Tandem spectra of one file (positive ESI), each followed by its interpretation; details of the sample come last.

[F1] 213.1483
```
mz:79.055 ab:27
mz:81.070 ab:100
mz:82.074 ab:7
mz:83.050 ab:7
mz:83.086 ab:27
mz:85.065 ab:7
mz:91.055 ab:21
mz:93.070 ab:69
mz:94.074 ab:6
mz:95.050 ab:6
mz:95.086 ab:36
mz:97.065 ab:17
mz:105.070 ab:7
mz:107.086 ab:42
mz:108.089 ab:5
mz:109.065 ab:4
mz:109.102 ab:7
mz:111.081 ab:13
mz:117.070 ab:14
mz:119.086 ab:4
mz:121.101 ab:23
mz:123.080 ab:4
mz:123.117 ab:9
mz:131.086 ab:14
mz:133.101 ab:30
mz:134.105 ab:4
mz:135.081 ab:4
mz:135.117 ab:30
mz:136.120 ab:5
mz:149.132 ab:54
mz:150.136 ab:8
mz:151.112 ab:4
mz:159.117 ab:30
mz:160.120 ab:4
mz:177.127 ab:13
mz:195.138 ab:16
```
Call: Composition C12H21O3+; not identified further. Retention 230 s.
Peaks: 79.055 C6H7+; 81.070 C6H9+; 83.050 C5H7O+; 83.086 C6H11+; 85.065 C5H9O+; 91.055 C7H7+; 93.070 C7H9+; 95.050 C6H7O+; 95.086 C7H11+; 97.065 C6H9O+; 105.070 C8H9+; 107.086 C8H11+; 109.065 C7H9O+; 109.102 C8H13+; 111.081 C7H11O+; 117.070 C9H9+ (loss of C3H12O3); 123.117 C9H15+ (loss of C3H6O3); 131.086 C10H11+ (loss of C2H10O3); 135.117 C10H15+ (loss of C2H6O3); 149.132 C11H17+ (loss of CH2O2 + H2O); 151.112 C10H15O+ (loss of C2H6O2); 159.117 C12H15+ (loss of 3 H2O); 177.127 C12H17O+ (loss of 2 H2O); 195.138 C12H19O2+ (loss of H2O)

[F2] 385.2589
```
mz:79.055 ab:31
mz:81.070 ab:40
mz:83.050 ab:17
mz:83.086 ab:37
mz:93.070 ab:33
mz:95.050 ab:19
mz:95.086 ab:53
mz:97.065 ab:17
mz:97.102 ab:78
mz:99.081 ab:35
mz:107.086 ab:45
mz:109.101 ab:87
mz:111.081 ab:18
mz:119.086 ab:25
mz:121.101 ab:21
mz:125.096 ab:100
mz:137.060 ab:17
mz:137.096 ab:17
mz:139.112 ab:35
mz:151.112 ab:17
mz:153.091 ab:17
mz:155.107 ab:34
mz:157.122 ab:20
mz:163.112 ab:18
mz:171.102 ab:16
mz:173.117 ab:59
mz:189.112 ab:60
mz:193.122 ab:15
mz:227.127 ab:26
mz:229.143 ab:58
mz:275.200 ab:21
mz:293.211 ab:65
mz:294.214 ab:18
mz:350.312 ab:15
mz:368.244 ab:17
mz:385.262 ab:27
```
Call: Best ion formula, uncertain: C21H37O6+. Retention 231 s.
Peaks: 79.055 C6H7+; 81.070 C6H9+; 83.050 C5H7O+; 83.086 C6H11+; 93.070 C7H9+; 95.050 C6H7O+; 95.086 C7H11+; 97.065 C6H9O+; 97.102 C7H13+; 99.081 C6H11O+; 107.086 C8H11+; 109.101 C8H13+; 111.081 C7H11O+; 119.086 C9H11+; 137.060 C8H9O2+; 137.096 C9H13O+; 139.112 C9H15O+; 151.112 C10H15O+; 153.091 C9H13O2+; 155.107 C9H15O2+; 157.122 C9H17O2+; 163.112 C11H15O+; 171.102 C9H15O3+; 173.117 C9H17O3+; 189.112 C9H17O4+; 193.122 C12H17O2+; 227.127 C12H19O4+; 229.143 C12H21O4+; 275.200 C18H27O2+; 293.211 C18H29O3+ (loss of C3H8O3); 385.262 C21H37O6+ (precursor)

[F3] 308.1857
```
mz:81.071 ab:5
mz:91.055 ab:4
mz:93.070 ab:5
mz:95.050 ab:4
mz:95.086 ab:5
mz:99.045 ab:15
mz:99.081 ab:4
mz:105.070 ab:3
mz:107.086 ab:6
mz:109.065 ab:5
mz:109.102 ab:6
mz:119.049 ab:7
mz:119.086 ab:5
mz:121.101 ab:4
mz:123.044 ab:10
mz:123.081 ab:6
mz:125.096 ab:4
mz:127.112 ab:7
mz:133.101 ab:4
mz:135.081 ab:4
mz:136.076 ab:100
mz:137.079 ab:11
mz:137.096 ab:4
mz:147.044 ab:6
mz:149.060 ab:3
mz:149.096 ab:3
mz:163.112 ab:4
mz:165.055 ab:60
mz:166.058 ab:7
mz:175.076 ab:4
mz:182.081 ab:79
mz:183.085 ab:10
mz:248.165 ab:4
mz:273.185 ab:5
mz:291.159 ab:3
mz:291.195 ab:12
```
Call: Putatively Tyr-C8:0 (C17H25NO4, [M+H]+): CCCCCCCC(=O)NC(Cc1ccc(O)cc1)C(=O)O. Retention 238 s.
Peaks: 81.071 C6H9+; 91.055 C7H7+ benzyl/tropylium; 93.070 C7H9+; 95.050 C6H7O+; 95.086 C7H11+; 99.045 C5H7O2+; 99.081 C6H11O+; 105.070 C8H9+; 107.086 C8H11+; 109.065 C7H9O+; 109.102 C8H13+; 119.049 C8H7O+; 119.086 C9H11+; 123.044 C7H7O2+; 127.112 C8H15O+; 136.076 C8H10NO+ tyrosine immonium; 137.096 C9H13O+; 147.044 C9H7O2+; 149.060 C9H9O2+; 149.096 C10H13O+; 163.112 C11H15O+; 165.055 C9H9O3+; 175.076 C11H11O2+; 182.081 C9H12NO3+; 248.165 C15H22NO2+ (loss of C2H4O2); 291.159 C17H23O4+ (loss of NH3)

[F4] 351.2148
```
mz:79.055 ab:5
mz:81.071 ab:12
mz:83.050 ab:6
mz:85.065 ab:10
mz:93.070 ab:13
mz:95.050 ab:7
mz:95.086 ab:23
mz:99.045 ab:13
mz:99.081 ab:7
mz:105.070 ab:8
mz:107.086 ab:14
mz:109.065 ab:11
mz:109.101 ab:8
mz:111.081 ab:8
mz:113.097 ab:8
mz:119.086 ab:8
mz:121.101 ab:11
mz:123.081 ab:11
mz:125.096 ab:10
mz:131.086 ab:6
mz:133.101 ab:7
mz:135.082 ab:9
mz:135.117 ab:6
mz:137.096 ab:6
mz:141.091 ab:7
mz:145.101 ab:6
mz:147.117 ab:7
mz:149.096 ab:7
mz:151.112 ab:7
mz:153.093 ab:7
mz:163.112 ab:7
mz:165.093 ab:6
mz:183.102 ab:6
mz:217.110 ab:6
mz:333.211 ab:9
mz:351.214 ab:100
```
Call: No confident match or formula. Retention 242 s.

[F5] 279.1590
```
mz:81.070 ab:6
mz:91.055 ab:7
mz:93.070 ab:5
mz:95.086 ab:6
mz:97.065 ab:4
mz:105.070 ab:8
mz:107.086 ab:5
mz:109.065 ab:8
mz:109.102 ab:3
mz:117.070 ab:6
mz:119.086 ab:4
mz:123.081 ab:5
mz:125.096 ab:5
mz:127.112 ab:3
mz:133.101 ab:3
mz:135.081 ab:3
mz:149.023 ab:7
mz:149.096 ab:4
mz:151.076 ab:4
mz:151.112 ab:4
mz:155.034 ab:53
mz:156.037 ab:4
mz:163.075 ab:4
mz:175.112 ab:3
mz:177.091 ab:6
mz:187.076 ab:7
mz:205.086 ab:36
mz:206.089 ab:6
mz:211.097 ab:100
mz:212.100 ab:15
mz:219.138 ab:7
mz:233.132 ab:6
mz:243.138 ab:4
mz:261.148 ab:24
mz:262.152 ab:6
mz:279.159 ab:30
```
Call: Composition C16H23O4+; not identified further. Retention 244 s.
Peaks: 81.070 C6H9+; 91.055 C7H7+; 93.070 C7H9+; 95.086 C7H11+; 97.065 C6H9O+; 105.070 C8H9+; 107.086 C8H11+; 109.065 C7H9O+; 117.070 C9H9+; 149.023 C8H5O3+; 151.112 C10H15O+; 155.034 C7H7O4+; 177.091 C11H13O2+; 205.086 C12H13O3+ (loss of C4H10O); 211.097 C11H15O4+ (loss of C5H8); 219.138 C14H19O2+ (loss of C2H4O2); 261.148 C16H21O3+ (loss of H2O); 279.159 C16H23O4+ (precursor)

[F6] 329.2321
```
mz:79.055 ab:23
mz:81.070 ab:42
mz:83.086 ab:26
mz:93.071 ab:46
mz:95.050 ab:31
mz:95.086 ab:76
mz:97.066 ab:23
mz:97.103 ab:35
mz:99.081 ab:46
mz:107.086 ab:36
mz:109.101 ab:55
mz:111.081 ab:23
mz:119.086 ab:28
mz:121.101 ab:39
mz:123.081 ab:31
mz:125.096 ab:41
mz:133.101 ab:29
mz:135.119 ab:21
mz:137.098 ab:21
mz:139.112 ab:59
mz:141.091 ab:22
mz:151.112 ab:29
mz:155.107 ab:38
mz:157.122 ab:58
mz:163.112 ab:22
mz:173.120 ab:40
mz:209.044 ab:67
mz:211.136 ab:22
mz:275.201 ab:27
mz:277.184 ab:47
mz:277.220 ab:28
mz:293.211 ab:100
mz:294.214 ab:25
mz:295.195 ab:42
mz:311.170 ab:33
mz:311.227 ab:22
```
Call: Composition C18H33O5+; not identified further. Retention 251 s.
Peaks: 79.055 C6H7+; 81.070 C6H9+; 83.086 C6H11+; 95.050 C6H7O+; 95.086 C7H11+; 99.081 C6H11O+; 107.086 C8H11+; 109.101 C8H13+; 111.081 C7H11O+; 119.086 C9H11+; 139.112 C9H15O+; 141.091 C8H13O2+; 151.112 C10H15O+; 155.107 C9H15O2+; 157.122 C9H17O2+; 163.112 C11H15O+; 275.201 C18H27O2+ (loss of 3 H2O); 293.211 C18H29O3+ (loss of 2 H2O)

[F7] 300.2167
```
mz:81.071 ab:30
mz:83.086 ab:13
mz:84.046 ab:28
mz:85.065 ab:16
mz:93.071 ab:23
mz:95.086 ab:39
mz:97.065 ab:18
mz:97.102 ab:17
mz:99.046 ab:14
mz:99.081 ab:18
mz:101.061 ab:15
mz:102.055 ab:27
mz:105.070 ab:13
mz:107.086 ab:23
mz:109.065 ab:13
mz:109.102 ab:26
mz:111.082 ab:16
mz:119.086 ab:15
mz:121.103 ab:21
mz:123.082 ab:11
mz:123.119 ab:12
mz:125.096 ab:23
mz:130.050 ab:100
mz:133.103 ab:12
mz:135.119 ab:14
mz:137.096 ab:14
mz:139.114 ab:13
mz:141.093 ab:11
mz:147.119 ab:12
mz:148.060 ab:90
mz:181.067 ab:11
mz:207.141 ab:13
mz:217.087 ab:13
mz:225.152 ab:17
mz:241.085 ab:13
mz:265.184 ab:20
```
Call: Composition C16H30NO4+; not identified further. Retention 256 s.
Peaks: 83.086 C6H11+; 85.065 C5H9O+; 95.086 C7H11+; 97.065 C6H9O+; 97.102 C7H13+; 99.081 C6H11O+; 102.055 C4H8NO2+; 105.070 C8H9+; 107.086 C8H11+; 109.065 C7H9O+; 109.102 C8H13+; 119.086 C9H11+; 130.050 C5H8NO3+; 137.096 C9H13O+; 148.060 C5H10NO4+

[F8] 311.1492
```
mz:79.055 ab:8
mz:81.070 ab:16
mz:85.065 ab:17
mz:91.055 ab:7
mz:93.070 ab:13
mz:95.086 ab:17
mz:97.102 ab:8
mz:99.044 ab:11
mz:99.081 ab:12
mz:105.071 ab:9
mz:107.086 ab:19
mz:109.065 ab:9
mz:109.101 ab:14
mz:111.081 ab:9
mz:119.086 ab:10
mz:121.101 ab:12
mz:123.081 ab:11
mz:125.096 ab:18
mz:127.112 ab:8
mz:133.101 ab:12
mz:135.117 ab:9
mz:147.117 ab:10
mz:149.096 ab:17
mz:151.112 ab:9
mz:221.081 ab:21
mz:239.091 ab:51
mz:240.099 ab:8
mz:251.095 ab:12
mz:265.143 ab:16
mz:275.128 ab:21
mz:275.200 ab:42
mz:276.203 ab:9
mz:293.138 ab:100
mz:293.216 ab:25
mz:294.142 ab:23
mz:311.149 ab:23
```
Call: Composition C16H23O6+; not identified further. Retention 260 s.
Peaks: 79.055 C6H7+; 81.070 C6H9+; 85.065 C5H9O+; 91.055 C7H7+; 93.070 C7H9+; 95.086 C7H11+; 97.102 C7H13+; 99.044 C5H7O2+; 99.081 C6H11O+; 107.086 C8H11+; 109.065 C7H9O+; 109.101 C8H13+; 111.081 C7H11O+; 119.086 C9H11+; 127.112 C8H15O+; 135.117 C10H15+; 147.117 C11H15+; 149.096 C10H13O+; 151.112 C10H15O+; 221.081 C12H13O4+ (loss of C4H10O2); 239.091 C12H15O5+ (loss of C4H8O); 265.143 C15H21O4+ (loss of CH2O2); 275.128 C16H19O4+ (loss of 2 H2O); 293.138 C16H21O5+ (loss of H2O); 311.149 C16H23O6+ (precursor)

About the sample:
Listed for the study as a whole: Homo sapiens, environmental samples
Instrument: Orbitrap (Q-Exactive)
Study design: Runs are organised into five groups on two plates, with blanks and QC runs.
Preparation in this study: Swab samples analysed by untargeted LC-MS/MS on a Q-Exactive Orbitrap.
Material: swab
